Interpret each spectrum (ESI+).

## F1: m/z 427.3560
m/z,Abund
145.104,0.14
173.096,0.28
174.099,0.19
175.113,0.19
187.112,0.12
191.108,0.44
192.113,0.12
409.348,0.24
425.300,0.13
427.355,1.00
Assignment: Likely formula C29H46O2 ([M+H]+, ion C29H47O2+). RT = 10.3 min.
Peak assignments: m/z 173.096 C12H13O+; m/z 175.113 C12H15O+; m/z 187.112 C13H15O+; m/z 191.108 C12H15O2+; m/z 409.348 C29H45O+ (loss of H2O); m/z 427.355 C29H47O2+ precursor
Ranked candidates for C29H46O2 [M+H]+: CCC(CCC(C)C1CCC2C3=C(CCC21C)C1(C)CCC(O)CC1=CC3=O)C(C)C, p=0.31; none of these, p=0.69

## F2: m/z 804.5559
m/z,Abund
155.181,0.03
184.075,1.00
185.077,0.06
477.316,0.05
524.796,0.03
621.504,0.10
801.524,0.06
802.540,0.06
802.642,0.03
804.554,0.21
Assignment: Level 3: PC 38:7 | C46H78NO8P | [M+H]+. RT = 10.4 min.
Peak assignments: m/z 477.316 C28H46O4P+; m/z 804.554 C46H79NO8P+ precursor

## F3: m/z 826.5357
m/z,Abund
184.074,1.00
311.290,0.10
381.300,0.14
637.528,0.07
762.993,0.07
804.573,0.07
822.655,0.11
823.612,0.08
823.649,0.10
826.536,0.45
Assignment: phosphatidylcholine; PC 40:10; C48H76NO8P; [M+H]+. RT = 10.7 min.
Peak assignments: m/z 184.074 C5H15NO4P+; m/z 381.300 C23H41O4+; m/z 826.536 C48H77NO8P+ precursor

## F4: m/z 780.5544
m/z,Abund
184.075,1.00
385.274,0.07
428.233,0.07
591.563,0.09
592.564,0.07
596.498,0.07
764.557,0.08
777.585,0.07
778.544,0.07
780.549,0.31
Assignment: Likely formula C44H78NO8P ([M+H]+, ion C44H79NO8P+). Likely class: Glycerophospholipids. RT = 14.2 min

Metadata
Organism: Tunicata
Acquired on: Bruker Maxis qTOF
Preparation in this study: Tunicate extracts analysed on a Bruker Maxis qTOF mass spectrometer.
Sample: material: tunicate extract; setting: South Africa marine collection; method: Bruker Maxis qTOF
Title: South African Tunicate Collection
